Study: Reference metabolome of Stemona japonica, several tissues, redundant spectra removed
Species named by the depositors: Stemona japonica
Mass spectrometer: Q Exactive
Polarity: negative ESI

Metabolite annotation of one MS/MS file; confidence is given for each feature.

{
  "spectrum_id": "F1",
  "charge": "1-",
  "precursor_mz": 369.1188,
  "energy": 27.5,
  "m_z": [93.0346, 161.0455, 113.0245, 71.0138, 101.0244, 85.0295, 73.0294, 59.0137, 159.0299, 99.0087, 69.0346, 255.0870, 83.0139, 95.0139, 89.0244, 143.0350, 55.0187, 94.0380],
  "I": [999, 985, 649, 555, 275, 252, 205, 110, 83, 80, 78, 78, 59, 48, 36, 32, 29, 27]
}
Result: Formula only (level 4): C17H22O9, [M-H]-.
Peak formulas, by exact mass: 59.0137 C2H3O2-; 69.0346 C4H5O-; 71.0138 C3H3O2-; 73.0294 C3H5O2-; 83.0139 C4H3O2-; 85.0295 C4H5O2-; 93.0346 C6H5O-; 95.0139 C5H3O2-; 99.0087 C4H3O3-; 101.0244 C4H5O3-; 113.0245 C5H5O3-; 159.0299 C6H7O5-; 161.0455 C6H9O5-; 255.0870 C12H15O6-

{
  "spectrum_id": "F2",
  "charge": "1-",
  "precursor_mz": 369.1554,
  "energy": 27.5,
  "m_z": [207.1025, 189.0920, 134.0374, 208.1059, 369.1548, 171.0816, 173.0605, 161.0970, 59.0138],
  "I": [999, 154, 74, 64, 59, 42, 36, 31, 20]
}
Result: C18H25O8-; most likely C18H26O8 as [M-H]-. No structure assigned.
Peak formulas, by exact mass: 171.0816 C12H11O-; 189.0920 C12H13O2-; 207.1025 C12H15O3-; 369.1548 C18H25O8- precursor

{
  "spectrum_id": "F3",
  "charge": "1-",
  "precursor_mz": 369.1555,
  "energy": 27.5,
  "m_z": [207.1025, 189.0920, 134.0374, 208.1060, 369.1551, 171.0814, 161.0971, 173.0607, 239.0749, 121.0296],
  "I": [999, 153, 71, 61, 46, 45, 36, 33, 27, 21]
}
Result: C18H25O8-; most likely C18H26O8 as [M-H]-. No structure assigned.
Peak formulas, by exact mass: 171.0814 C12H11O-; 189.0920 C12H13O2-; 207.1025 C12H15O3-; 369.1551 C18H25O8- precursor

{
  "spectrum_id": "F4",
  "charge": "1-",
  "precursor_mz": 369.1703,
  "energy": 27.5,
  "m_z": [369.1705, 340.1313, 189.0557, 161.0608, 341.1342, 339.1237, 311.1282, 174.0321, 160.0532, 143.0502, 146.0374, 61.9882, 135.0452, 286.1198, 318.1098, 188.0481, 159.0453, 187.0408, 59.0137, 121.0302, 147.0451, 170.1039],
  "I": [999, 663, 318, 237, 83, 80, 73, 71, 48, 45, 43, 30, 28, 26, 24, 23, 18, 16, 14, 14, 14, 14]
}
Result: C22H25O5-; most likely C22H26O5 as [M-H]-. No structure assigned.
Peak formulas, by exact mass: 135.0452 C8H7O2-; 143.0502 C10H7O-; 161.0608 C10H9O2-; 174.0321 C10H6O3-•; 189.0557 C11H9O3-; 311.1282 C19H19O4- (loss of C3H6O); 339.1237 C20H19O5- (loss of C2H6); 340.1313 C20H20O5-•; 369.1705 C22H25O5- precursor

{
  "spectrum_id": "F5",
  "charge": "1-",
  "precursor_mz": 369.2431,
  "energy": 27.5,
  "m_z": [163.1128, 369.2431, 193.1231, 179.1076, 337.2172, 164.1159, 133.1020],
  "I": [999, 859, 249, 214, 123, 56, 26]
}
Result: C24H33O3-; most likely C24H34O3 as [M-H]-. No structure assigned.
Peak formulas, by exact mass: 163.1128 C11H15O-; 179.1076 C11H15O2-; 193.1231 C12H17O2-; 337.2172 C23H29O2- (loss of CH4O); 369.2431 C24H33O3- precursor

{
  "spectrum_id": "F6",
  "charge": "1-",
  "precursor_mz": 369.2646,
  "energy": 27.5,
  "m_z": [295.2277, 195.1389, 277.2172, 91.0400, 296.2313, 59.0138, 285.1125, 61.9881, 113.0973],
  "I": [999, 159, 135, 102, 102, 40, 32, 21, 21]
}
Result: Composition C21H37O5-; not identified further.
Peak formulas, by exact mass: 59.0138 C2H3O2-; 91.0400 C3H7O3-; 195.1389 C12H19O2-; 277.2172 C18H29O2- (loss of C3H8O3); 295.2277 C18H31O3- (loss of C3H6O2)

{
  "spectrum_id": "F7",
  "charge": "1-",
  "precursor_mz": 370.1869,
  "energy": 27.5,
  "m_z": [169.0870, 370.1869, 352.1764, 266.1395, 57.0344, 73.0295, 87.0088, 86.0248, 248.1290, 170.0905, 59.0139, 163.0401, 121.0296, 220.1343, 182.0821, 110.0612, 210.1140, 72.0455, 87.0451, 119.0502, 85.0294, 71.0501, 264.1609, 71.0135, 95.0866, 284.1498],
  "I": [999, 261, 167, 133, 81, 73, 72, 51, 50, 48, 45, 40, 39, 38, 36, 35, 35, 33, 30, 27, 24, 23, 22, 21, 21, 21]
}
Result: C18H28NO7-; most likely C18H29NO7 as [M-H]-. No structure assigned.
Peak formulas, by exact mass: 57.0344 C3H5O-; 59.0139 C2H3O2-; 73.0295 C3H5O2-; 86.0248 C3H4NO2-; 87.0088 C3H3O3-; 163.0401 C9H7O3-; 169.0870 C9H13O3-; 248.1290 C14H18NO3-; 266.1395 C14H20NO4-; 352.1764 C18H26NO6- (loss of H2O); 370.1869 C18H28NO7- precursor

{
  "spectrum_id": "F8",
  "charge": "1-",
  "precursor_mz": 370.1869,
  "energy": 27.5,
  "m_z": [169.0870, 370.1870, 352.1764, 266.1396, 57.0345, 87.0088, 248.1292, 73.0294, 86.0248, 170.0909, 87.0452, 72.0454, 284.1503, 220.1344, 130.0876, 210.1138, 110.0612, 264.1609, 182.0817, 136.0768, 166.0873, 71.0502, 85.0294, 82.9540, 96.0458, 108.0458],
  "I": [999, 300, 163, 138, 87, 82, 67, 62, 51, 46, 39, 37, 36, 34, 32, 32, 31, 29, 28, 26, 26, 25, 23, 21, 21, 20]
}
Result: C18H28NO7-; most likely C18H29NO7 as [M-H]-. No structure assigned.
Peak formulas, by exact mass: 57.0345 C3H5O-; 73.0294 C3H5O2-; 86.0248 C3H4NO2-; 87.0088 C3H3O3-; 169.0870 C9H13O3-; 248.1292 C14H18NO3-; 266.1396 C14H20NO4-; 352.1764 C18H26NO6- (loss of H2O); 370.1870 C18H28NO7- precursor

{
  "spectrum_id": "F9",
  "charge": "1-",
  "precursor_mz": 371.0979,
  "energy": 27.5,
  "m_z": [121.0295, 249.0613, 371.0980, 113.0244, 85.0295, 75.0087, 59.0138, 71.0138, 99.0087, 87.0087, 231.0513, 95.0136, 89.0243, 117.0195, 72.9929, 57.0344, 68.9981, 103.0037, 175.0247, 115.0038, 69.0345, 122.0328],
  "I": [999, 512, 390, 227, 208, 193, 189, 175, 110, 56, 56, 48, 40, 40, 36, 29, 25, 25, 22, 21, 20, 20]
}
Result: Putatively 6-(3-benzoyloxy-2-hydroxypropoxy)-3,4,5-trihydroxyoxane-2-carboxylic acid (C16H20O10, [M-H]-): C(OC1OC(C(=O)O)C(O)C(O)C1O)C(O)COC(=O)c1ccccc1 Isomers are not excluded.
Peak formulas, by exact mass: 57.0344 C3H5O-; 59.0138 C2H3O2-; 68.9981 C3HO2-; 69.0345 C4H5O-; 71.0138 C3H3O2-; 72.9929 C2HO3-; 75.0087 C2H3O3-; 85.0295 C4H5O2-; 87.0087 C3H3O3-; 89.0243 C3H5O3-; 95.0136 C5H3O2-; 99.0087 C4H3O3-; 103.0037 C3H3O4-; 113.0244 C5H5O3-; 115.0038 C4H3O4-; 117.0195 C4H5O4-; 121.0295 C7H5O2-; 175.0247 C6H7O6-; 231.0513 C9H11O7-; 249.0613 C9H13O8-; 371.0980 C16H19O10- precursor

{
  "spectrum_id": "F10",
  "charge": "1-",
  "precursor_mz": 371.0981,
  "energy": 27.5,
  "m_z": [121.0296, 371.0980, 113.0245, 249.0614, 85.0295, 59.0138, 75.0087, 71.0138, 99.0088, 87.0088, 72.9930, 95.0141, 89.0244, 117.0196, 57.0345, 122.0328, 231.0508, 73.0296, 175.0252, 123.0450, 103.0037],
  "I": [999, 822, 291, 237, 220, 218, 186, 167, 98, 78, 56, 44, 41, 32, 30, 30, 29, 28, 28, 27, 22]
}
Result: Neutral formula C16H20O10 ([M-H]-); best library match 6-(3-benzoyloxy-2-hydroxypropoxy)-3,4,5-trihydroxyoxane-2-carboxylic acid, SMILES O=C(OCC(O)COC1OC(C(=O)O)C(O)C(O)C1O)c1ccccc1. Stereochemistry is not determined.
Peak formulas, by exact mass: 57.0345 C3H5O-; 59.0138 C2H3O2-; 71.0138 C3H3O2-; 72.9930 C2HO3-; 73.0296 C3H5O2-; 75.0087 C2H3O3-; 85.0295 C4H5O2-; 87.0088 C3H3O3-; 89.0244 C3H5O3-; 95.0141 C5H3O2-; 99.0088 C4H3O3-; 103.0037 C3H3O4-; 113.0245 C5H5O3-; 117.0196 C4H5O4-; 121.0296 C7H5O2-; 175.0252 C6H7O6-; 231.0508 C9H11O7-; 249.0614 C9H13O8-; 371.0980 C16H19O10- precursor

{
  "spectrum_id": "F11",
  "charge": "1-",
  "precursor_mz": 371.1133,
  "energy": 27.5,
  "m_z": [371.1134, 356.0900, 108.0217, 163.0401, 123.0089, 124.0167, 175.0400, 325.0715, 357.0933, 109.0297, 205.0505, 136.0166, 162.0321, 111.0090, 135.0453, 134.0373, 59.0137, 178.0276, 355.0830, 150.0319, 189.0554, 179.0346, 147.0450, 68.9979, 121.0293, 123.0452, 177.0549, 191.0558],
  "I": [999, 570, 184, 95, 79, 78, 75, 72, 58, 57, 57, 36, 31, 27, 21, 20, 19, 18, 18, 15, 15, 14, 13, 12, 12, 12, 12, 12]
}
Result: C20H19O7-; most likely C20H20O7 as [M-H]-. No structure assigned.
Peak formulas, by exact mass: 108.0217 C6H4O2-•; 109.0297 C6H5O2-; 111.0090 C5H3O3-; 124.0167 C6H4O3-•; 163.0401 C9H7O3-; 175.0400 C10H7O3-; 205.0505 C11H9O4-; 325.0715 C18H13O6- (loss of C2H6O); 356.0900 C19H16O7-•; 371.1134 C20H19O7- precursor

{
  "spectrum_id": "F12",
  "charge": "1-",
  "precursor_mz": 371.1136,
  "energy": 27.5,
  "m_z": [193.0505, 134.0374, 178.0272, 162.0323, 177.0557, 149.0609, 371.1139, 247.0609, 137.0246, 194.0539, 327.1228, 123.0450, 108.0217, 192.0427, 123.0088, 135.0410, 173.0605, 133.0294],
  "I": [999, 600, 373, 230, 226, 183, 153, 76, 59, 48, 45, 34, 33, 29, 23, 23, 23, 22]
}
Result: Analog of p-Hydroxyphenethyl trans-ferulate (COc1cc(C=CC(=O)OCCc2ccc(O)cc2)ccc1O); mass difference +58.0055, +C2H2O2. Ion C20H19O7-, neutral C20H20O7. The scaffold is a hypothesis.
Peak formulas, by exact mass: 133.0294 C8H5O2-; 134.0374 C8H6O2-•; 137.0246 C7H5O3-; 149.0609 C9H9O2-; 178.0272 C9H6O4-•; 193.0505 C10H9O4-; 371.1139 C20H19O7- precursor

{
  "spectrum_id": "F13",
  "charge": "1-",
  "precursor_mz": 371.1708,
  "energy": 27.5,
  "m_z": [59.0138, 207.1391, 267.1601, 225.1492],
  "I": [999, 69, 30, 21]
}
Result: Composition C18H27O8-; not identified further.
Peak formulas, by exact mass: 59.0138 C2H3O2-; 207.1391 C13H19O2-

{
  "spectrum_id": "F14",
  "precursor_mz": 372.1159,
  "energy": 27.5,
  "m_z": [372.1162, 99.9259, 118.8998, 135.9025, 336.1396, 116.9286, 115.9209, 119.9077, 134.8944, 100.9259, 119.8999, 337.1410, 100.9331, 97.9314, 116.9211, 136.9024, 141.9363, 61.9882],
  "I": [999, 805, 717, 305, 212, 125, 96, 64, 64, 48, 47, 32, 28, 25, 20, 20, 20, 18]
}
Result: No confident match or formula.

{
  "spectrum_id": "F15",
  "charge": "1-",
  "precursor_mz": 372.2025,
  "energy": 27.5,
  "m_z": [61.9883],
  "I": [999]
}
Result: Composition C18H30NO7-; not identified further.

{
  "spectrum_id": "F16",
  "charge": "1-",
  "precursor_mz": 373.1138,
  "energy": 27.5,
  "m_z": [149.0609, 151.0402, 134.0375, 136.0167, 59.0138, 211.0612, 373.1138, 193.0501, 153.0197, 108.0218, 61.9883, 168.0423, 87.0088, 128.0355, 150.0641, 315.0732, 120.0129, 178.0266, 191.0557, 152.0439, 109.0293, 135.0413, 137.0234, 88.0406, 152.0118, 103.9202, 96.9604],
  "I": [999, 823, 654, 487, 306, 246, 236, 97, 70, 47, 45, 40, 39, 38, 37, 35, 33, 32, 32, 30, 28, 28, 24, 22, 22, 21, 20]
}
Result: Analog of 3-[4-methoxy-2-[(2S,3R,4S,5S,6R)-3,4,5-trihydroxy-6-(hydroxymethyl)oxan-2-yl]oxyphenyl]prop-2-enoic acid (COc1ccc(C=CC(=O)O)c(OC2OC(CO)C(O)C(O)C2O)c1); mass difference +18.0106, +H2O. That gives C16H21O10-. The scaffold is a hypothesis.
Peak formulas, by exact mass: 59.0138 C2H3O2-; 134.0375 C8H6O2-•; 149.0609 C9H9O2-; 151.0402 C8H7O3-; 193.0501 C10H9O4-; 211.0612 C10H11O5-; 373.1138 C16H21O10- precursor

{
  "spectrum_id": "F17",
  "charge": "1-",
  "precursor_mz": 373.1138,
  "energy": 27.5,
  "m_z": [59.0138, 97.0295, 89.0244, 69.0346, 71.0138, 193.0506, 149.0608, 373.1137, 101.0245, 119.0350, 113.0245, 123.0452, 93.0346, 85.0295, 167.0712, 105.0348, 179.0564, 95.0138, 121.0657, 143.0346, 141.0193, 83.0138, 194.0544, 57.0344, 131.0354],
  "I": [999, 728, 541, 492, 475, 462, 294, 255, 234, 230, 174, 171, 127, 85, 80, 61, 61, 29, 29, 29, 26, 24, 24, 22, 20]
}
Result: C16H21O10-; most likely C16H22O10 as [M-H]-. No structure assigned. Likely class: Organooxygen compounds.
Possible structures for C16H22O10 [M-H]- (probability): 0.08 Secologanic acid, C=CC1C(OC2OC(CO)C(O)C(O)C2O)OC=C2C(=O)OC(O)CC21; 0.04 Secologanate, C=CC1C(OC2OC(CO)C(O)C(O)C2O)OC=C(C(=O)O)C1CC=O; 0.88 other
Peak formulas, by exact mass: 59.0138 C2H3O2-; 69.0346 C4H5O-; 71.0138 C3H3O2-; 85.0295 C4H5O2-; 89.0244 C3H5O3-; 93.0346 C6H5O-; 97.0295 C5H5O2-; 101.0245 C4H5O3-; 105.0348 C7H5O-; 113.0245 C5H5O3-; 119.0350 C4H7O4-; 123.0452 C7H7O2-; 149.0608 C9H9O2-; 167.0712 C9H11O3-; 179.0564 C6H11O6-; 193.0506 C10H9O4-; 373.1137 C16H21O10- precursor

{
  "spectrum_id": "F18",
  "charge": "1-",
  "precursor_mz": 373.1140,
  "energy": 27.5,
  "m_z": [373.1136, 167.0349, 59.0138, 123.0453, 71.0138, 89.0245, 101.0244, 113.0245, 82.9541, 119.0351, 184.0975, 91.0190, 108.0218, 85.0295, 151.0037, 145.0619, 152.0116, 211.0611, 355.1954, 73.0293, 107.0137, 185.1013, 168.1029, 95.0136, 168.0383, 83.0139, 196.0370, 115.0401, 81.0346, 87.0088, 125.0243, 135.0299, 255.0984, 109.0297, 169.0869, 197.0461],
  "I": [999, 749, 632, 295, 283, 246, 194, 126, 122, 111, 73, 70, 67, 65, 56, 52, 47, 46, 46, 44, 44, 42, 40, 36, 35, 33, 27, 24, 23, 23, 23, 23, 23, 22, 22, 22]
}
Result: C16H21O10-; most likely C16H22O10 as [M-H]-. No structure assigned.
Peak formulas, by exact mass: 59.0138 C2H3O2-; 71.0138 C3H3O2-; 73.0293 C3H5O2-; 83.0139 C4H3O2-; 85.0295 C4H5O2-; 89.0245 C3H5O3-; 95.0136 C5H3O2-; 101.0244 C4H5O3-; 113.0245 C5H5O3-; 119.0351 C4H7O4-; 123.0453 C7H7O2-; 167.0349 C8H7O4-; 211.0611 C10H11O5-; 373.1136 C16H21O10- precursor
